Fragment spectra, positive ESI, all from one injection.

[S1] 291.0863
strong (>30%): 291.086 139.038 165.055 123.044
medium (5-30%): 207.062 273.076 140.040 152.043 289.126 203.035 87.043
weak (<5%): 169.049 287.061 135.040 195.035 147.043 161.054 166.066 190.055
C15H14O6, [M+H]+: epicatechin or an isomer (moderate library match). Oc1cc(O)c2c(c1)OC(c1ccc(O)c(O)c1)C(O)C2 The spectrum does not separate it from 3`,4,4`,5,7-Pentahydroxyflavan (Oc1cc(O)c2c(c1)OC(c1ccc(O)c(O)c1)CC2O). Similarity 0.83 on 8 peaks. RT 1.9 min.

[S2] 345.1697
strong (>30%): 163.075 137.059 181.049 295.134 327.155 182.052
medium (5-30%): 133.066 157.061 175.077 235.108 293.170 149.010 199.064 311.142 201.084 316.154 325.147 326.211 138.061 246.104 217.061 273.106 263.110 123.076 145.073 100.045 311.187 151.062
Composition C20H25O5+; not identified further. RT 3.0 min.

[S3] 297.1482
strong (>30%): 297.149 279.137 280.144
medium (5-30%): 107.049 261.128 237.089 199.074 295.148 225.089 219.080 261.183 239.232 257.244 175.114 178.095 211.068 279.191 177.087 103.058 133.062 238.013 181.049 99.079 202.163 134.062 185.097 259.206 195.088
Composition C19H21O3+; not identified further. RT 3.3 min.

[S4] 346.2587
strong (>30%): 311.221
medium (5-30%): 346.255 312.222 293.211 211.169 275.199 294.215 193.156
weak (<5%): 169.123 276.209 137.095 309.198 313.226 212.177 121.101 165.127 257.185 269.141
Ion C18H36NO5+, likely [M+NH4]+ of C18H32O5; structure open. RT 3.8 min.

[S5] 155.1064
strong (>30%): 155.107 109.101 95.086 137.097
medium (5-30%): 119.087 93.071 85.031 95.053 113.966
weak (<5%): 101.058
Composition C9H15O2+; not identified further. Likely class: Lactones. RT 3.6 min.

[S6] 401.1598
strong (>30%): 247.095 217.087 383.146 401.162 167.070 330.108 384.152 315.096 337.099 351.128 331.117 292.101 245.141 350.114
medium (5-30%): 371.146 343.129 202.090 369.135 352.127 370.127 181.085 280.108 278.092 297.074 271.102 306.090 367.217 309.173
Composition C22H25O7+; not identified further. RT 3.6 min.
Ranked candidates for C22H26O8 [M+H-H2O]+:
- syringaresinol, COc1cc(C2OCC3C(c4cc(OC)c(O)c(OC)c4)OCC23)cc(OC)c1O (0.30)
- not listed (0.70)

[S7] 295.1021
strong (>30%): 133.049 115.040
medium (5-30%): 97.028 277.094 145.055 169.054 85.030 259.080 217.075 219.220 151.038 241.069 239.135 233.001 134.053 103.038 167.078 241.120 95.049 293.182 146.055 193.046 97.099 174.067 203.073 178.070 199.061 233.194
Composition C11H19O9+; not identified further. RT 2.5 min.

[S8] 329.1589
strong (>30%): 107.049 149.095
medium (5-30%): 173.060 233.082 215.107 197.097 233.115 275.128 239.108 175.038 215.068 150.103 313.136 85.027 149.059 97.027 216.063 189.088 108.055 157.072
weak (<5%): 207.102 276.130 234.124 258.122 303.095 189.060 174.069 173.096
Ion C16H25O7+, likely [M+H]+ of C16H24O7; structure open. RT 2.6 min.
Ranked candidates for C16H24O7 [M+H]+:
- Rhododendrin, CC(CCc1ccc(O)cc1)OC1OC(CO)C(O)C(O)C1O (0.47)
- CC(O)CCc1ccc(OC2OC(CO)C(O)C(O)C2O)cc1 (0.10)
- not listed (0.43)

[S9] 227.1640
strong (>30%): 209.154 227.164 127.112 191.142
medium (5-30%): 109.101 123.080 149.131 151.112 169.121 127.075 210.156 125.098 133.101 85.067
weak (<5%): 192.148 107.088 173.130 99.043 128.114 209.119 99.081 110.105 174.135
Composition C13H23O3+; not identified further. RT 3.0 min.

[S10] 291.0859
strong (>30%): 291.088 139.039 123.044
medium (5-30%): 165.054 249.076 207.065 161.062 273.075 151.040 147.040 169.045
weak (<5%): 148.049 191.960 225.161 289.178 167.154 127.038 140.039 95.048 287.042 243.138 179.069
[M+H]+, C15H14O6, Oc1cc(O)c2c(c1)OC(c1ccc(O)c(O)c1)C(O)C2, epicatechin [level 2] Ambiguous: 3`,4,4`,5,7-Pentahydroxyflavan (Oc1cc(O)c2c(c1)OC(c1ccc(O)c(O)c1)CC2O) fits too. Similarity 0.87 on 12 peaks. RT 1.9 min.

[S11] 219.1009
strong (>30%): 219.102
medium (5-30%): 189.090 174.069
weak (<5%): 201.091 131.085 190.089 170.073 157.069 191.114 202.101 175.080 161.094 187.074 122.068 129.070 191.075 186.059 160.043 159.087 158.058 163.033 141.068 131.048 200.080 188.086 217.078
Composition C13H15O3+; not identified further. RT 2.7 min.

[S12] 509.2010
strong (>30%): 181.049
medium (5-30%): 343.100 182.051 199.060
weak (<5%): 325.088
Ion C25H33O11+, likely [M+H]+ of C25H32O11; structure open. RT 3.3 min.

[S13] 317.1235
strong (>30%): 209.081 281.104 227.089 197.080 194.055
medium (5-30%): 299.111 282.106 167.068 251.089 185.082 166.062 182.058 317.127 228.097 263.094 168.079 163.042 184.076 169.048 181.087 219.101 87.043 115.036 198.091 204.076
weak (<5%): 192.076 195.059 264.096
Composition C14H21O8+; not identified further. May be an in-source fragment. RT 2.3 min.

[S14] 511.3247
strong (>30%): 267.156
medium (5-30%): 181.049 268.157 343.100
Composition C26H48NaO8+; not identified further. RT 3.0 min.

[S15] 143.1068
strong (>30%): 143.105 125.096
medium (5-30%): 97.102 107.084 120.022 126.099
Ion C8H15O2+, likely [M+H]+ of C8H14O2; structure open. RT 1.6 min.
Ranked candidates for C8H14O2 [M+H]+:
- CCCC1CCCC(=O)O1 (0.25)
- gamma-Octanolactone, CCCCC1CCC(=O)O1 (0.06)
- 5-ethyl-3,5-dimethyloxolan-2-one, CCC1(C)CC(C)C(=O)O1 (0.05)
- not listed (0.64)

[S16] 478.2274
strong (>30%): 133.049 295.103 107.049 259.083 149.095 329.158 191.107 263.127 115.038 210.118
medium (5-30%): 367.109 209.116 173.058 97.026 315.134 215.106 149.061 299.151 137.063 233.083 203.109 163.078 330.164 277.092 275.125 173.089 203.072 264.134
Composition C21H36NO11+; not identified further. RT 2.5 min.

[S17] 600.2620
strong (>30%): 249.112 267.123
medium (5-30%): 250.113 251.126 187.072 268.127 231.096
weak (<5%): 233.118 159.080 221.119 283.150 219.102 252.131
Formula C28H38O13, ion [M+NH4]+. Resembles Lyoniresinol 9'-glucoside (COc1cc(C2c3c(cc(OC)c(O)c3OC)CC(CO)C2COC2OC(CO)C(O)C(O)C2O)cc(OC)c1O) but not peak for peak; possibly an isomer. Could also be COc1cc(C2c3cc(OC)c(OC4OC(CO)C(O)C(O)C4O)c(OC)c3CC(CO)C2CO)cc(OC)c1O. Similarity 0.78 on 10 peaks. RT 2.7 min.

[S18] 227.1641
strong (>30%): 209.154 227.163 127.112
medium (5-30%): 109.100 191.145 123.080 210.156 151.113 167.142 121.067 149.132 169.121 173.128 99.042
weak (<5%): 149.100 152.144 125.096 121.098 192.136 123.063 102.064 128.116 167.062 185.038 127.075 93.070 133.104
Ion C13H23O3+, likely [M+H]+ of C13H22O3; structure open. RT 2.9 min.

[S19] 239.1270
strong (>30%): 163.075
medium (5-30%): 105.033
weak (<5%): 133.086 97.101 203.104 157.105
Ion C13H19O4+, likely [M+H]+ of C13H18O4; structure open. Likely class: Benzene and substituted derivatives. RT 3.9 min.
Ranked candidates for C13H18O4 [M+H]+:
- 1-(2-hydroxypropoxy)propan-2-yl benzoate, CC(O)COCC(C)OC(=O)c1ccccc1 (0.30)
- 3-(3-hydroxypropoxy)propyl benzoate, O=C(OCCCOCCCO)c1ccccc1 (0.12)
- 2-(2-hydroxypropoxy)propyl benzoate, CC(O)COC(C)COC(=O)c1ccccc1 (0.06)
- 1-(1-hydroxypropan-2-yloxy)propan-2-yl benzoate, CC(CO)OCC(C)OC(=O)c1ccccc1 (0.06)
- 2-(1-hydroxypropan-2-yloxy)propyl benzoate, CC(CO)OC(C)COC(=O)c1ccccc1 (0.03)
- not listed (0.43)

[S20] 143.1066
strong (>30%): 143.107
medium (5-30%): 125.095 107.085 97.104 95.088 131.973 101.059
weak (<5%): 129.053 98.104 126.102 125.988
Ion C8H15O2+, likely [M+H]+ of C8H14O2; structure open. RT 1.4 min.
Ranked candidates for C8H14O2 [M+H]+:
- CCCC1CCCC(=O)O1 (0.39)
- 4-butyl-3-methyloxetan-2-one, CCCCC1OC(=O)C1C (0.05)
- 5,7-dimethyloxepan-2-one, CC1CCC(=O)OC(C)C1 (0.04)
- gamma-Octanolactone, CCCCC1CCC(=O)O1 (0.04)
- not listed (0.48)

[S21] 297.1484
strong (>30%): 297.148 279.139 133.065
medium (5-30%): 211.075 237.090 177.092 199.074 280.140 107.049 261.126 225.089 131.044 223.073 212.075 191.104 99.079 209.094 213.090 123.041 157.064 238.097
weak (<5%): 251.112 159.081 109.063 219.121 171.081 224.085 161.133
Composition C19H21O3+; not identified further. RT 3.3 min.

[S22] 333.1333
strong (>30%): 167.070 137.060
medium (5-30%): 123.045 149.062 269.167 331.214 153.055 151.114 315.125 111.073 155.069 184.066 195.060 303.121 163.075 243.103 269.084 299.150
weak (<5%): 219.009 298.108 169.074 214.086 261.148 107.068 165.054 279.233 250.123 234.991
Composition C18H21O6+; not identified further. RT 2.2 min.

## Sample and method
MS platform: maXis
Run type: blank
Title: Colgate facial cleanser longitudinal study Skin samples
